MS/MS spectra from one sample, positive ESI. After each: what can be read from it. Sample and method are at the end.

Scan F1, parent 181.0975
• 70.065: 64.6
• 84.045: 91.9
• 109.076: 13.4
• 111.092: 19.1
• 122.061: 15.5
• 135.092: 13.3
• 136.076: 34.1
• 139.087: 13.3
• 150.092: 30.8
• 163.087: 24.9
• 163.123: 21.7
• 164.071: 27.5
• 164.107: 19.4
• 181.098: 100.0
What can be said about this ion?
Composition C9H13N2O2+; not identified further. (p = 0.98). Elutes at 0.8 min.

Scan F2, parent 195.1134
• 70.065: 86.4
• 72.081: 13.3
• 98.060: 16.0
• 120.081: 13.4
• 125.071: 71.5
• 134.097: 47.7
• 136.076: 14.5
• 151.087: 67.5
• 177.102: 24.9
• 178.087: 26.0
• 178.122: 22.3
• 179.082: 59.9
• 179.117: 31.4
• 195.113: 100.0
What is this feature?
Composition C10H15N2O2+; not identified further. (p = 0.91). Elutes at 0.8 min.

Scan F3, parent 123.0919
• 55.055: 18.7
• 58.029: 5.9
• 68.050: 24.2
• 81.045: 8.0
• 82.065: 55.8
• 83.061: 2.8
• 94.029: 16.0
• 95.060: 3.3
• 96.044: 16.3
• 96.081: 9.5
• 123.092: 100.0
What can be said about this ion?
Composition C7H11N2+; not identified further. (p = 1.00). Elutes at 0.8 min.

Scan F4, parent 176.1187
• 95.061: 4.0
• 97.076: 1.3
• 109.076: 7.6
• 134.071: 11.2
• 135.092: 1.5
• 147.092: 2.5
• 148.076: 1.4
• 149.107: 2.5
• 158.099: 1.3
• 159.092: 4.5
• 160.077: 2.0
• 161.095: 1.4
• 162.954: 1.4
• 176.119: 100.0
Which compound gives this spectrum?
Composition C10H14N3+; not identified further. (p = 0.99). Elutes at 0.8 min.

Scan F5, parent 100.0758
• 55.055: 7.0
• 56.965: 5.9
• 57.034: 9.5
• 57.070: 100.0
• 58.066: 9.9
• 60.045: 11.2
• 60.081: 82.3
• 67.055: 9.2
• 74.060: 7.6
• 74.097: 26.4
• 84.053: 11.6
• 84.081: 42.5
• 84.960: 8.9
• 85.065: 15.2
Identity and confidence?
Composition C5H10NO+; not identified further. (p = 0.99). Elutes at 0.8 min.
Structure candidates, most likely first: Butyl isocyanate, CCCCN=C=O as [M+H]+, p=0.15; Cyclopentenone, O=C1C=CCC1 as [M+NH4]+, p=0.04; not listed, p=0.81

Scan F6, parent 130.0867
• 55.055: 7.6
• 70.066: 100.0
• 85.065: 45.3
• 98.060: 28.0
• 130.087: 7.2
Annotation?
Composition C6H12NO2+; not identified further. May be an in-source fragment. (p = 1.00). Elutes at 0.8 min.

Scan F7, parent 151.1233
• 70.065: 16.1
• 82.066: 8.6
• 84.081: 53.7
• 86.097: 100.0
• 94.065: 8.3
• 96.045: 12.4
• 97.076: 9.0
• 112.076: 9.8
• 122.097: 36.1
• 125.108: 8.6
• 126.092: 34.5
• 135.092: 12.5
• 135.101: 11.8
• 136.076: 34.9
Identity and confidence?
Composition C9H15N2+; not identified further. (p = 0.97). Elutes at 0.8 min.

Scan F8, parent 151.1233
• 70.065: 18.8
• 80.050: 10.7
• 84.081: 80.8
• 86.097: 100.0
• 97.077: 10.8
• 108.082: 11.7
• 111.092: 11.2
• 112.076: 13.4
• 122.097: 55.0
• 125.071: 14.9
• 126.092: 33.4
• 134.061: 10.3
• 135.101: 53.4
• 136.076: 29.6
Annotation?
Composition C9H15N2+; not identified further. (p = 0.97). Elutes at 0.8 min.

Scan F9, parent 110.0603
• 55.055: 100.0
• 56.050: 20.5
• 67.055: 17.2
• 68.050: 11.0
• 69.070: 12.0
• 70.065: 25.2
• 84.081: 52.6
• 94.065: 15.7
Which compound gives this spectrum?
Composition C6H8NO+; not identified further. (p = 1.00). Elutes at 0.8 min.

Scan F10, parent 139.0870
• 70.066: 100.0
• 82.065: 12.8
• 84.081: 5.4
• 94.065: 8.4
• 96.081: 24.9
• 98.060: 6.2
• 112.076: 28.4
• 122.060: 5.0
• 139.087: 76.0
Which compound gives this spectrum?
Composition C7H11N2O+; not identified further. (p = 0.98). Elutes at 0.8 min.

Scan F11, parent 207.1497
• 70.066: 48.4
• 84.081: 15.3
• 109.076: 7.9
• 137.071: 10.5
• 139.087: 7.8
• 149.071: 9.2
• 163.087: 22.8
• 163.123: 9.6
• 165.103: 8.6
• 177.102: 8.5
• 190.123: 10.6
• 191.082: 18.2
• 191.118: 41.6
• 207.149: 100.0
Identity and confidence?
Ion formula probably C12H19N2O+. (p = 0.64). Elutes at 0.8 min.

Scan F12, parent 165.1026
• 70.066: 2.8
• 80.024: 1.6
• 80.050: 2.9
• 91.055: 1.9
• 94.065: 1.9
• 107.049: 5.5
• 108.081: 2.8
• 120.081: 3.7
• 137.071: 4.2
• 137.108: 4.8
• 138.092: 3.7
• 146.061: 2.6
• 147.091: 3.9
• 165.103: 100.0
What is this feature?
Composition C9H13N2O+; not identified further. May be an in-source fragment. (p = 0.96). Elutes at 0.8 min.

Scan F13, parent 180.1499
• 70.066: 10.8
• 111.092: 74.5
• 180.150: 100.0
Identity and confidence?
Composition C10H18N3+; not identified further. (p = 0.99). Elutes at 0.8 min.

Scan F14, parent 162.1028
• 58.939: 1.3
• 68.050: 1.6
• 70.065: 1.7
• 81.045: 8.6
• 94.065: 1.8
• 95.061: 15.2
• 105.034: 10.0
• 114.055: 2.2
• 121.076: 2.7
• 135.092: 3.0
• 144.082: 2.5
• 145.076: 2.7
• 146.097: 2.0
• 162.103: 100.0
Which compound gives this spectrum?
Composition C9H12N3+; not identified further. (p = 0.97). Elutes at 0.8 min.

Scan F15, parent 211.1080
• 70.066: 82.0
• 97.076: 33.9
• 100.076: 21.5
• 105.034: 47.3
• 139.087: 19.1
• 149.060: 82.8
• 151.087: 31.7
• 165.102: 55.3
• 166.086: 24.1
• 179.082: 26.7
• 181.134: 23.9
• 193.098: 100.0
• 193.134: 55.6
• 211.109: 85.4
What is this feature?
C10H15N2O3+; most likely C10H14N2O3 as [M+H]+. No structure assigned. (p = 0.84). Elutes at 0.8 min.

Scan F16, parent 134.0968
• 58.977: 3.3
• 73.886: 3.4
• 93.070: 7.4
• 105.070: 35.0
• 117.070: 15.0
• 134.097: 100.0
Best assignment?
Composition C9H12N+; not identified further. May be an in-source fragment. (p = 1.00). Elutes at 0.8 min.

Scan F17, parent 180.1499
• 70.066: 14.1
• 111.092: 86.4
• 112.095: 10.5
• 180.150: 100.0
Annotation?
Composition C10H18N3+; not identified further. (p = 0.99). Elutes at 0.9 min.

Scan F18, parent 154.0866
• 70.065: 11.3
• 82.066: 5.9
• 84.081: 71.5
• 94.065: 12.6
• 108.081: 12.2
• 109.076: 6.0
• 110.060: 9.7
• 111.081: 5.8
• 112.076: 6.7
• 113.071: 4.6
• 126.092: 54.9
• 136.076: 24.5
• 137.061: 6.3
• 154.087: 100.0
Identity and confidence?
Composition C8H12NO2+; not identified further. (p = 0.99). Elutes at 0.9 min.

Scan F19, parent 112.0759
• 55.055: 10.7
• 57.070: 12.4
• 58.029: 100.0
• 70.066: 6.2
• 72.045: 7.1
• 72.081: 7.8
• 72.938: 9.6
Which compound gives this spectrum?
Composition C6H10NO+; not identified further. (p = 1.00). Elutes at 0.9 min.

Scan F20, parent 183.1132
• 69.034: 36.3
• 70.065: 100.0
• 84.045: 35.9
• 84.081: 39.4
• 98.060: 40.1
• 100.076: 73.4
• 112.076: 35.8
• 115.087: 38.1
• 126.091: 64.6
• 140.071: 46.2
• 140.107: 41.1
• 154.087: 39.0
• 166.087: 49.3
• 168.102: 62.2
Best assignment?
Ion formula probably C9H15N2O2+. (p = 0.52). Elutes at 0.9 min.

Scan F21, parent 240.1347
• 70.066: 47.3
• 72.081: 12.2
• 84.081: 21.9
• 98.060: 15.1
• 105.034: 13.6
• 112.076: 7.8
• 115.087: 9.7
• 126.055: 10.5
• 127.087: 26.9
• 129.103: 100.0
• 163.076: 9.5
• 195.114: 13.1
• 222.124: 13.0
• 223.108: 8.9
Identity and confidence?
C11H18N3O3+; most likely C11H17N3O3 as [M+H]+. No structure assigned. (p = 0.74). Elutes at 0.9 min.
Structure candidates for C11H17N3O3 [M+H]+, most likely first: O=C1CCC(C(=O)NCC(=O)N2CCCC2)N1, p=0.20; not listed, p=0.80

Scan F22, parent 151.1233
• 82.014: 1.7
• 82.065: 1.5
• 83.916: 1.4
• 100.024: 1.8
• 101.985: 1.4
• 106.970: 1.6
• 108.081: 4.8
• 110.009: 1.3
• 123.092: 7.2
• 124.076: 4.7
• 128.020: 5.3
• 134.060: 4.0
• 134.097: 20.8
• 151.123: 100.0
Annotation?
Composition C9H15N2+; not identified further. (p = 0.97). Elutes at 0.9 min.

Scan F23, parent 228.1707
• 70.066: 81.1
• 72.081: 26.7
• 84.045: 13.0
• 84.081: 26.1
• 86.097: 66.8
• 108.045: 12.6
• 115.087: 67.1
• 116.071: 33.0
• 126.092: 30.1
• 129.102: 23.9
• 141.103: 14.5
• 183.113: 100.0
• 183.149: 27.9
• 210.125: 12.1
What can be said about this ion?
Ion formula probably C11H22N3O2+. (p = 0.81). Elutes at 0.9 min.

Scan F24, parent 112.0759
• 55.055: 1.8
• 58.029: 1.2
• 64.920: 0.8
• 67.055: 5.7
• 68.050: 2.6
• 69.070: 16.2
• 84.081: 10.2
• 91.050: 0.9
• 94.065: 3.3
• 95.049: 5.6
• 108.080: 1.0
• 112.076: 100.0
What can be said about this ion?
Composition C6H10NO+; not identified further. (p = 1.00). Elutes at 0.9 min.

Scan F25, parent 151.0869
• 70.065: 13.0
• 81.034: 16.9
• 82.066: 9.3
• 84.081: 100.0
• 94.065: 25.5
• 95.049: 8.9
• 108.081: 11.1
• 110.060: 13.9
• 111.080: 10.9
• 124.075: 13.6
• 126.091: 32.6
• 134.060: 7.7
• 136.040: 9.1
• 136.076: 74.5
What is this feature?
Composition C8H11N2O+; not identified further. May be an in-source fragment. (p = 0.99). Elutes at 0.9 min.

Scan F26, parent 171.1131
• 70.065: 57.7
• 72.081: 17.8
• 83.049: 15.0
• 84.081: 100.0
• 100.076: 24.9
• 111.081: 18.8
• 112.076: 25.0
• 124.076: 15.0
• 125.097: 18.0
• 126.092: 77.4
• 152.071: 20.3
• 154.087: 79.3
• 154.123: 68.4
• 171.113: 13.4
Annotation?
Composition C8H15N2O2+; not identified further. (p = 1.00). Elutes at 0.9 min.

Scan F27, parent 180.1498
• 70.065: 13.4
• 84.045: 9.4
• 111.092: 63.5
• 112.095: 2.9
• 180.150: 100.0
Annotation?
Composition C10H18N3+; not identified further. (p = 0.99). Elutes at 0.9 min.

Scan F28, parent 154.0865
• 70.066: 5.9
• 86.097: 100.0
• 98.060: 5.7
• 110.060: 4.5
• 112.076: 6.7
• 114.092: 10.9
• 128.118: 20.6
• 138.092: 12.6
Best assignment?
Composition C8H12NO2+; not identified further. (p = 0.96). Elutes at 0.9 min.

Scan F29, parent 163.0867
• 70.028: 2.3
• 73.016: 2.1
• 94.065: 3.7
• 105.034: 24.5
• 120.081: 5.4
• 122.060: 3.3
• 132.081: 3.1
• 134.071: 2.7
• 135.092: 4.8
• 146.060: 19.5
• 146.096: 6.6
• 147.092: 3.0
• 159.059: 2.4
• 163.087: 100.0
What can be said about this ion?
Composition C9H11N2O+; not identified further. (p = 1.00). Elutes at 0.9 min.

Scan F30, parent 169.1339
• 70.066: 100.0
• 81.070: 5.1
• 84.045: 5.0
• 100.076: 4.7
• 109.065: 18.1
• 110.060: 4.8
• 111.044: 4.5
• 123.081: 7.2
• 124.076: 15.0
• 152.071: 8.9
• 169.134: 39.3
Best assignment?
Composition C9H17N2O+; not identified further. (p = 1.00). Elutes at 1.0 min.

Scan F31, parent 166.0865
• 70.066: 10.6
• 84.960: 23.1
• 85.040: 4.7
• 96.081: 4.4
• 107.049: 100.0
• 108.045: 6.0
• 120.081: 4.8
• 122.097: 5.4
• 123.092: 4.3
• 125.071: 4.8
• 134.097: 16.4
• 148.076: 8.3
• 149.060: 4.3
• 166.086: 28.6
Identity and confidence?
Composition C9H12NO2+; not identified further. (p = 1.00). Elutes at 1.0 min.

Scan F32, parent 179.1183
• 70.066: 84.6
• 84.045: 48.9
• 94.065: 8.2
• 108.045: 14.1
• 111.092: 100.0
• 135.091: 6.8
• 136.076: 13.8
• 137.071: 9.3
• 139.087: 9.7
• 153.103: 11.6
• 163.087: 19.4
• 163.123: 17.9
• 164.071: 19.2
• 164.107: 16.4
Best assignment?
Composition C10H15N2O+; not identified further. May be an in-source fragment. (p = 0.94). Elutes at 1.0 min.

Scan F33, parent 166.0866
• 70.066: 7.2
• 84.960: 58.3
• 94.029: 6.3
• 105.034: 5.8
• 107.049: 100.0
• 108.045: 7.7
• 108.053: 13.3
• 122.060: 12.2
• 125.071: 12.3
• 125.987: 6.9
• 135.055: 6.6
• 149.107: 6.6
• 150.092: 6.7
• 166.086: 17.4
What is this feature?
Composition C9H12NO2+; not identified further. (p = 0.99). Elutes at 1.0 min.

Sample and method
Source: Homo sapiens
Acquired on: Q Exactive
Sample metadata: material: tooth crown (enamel and dentin); method: C18 LC-MS/MS positive mode DDA, Q Exactive; treatment: hydrogen peroxide bleaching
Title: phase 3 300 human teeth samples
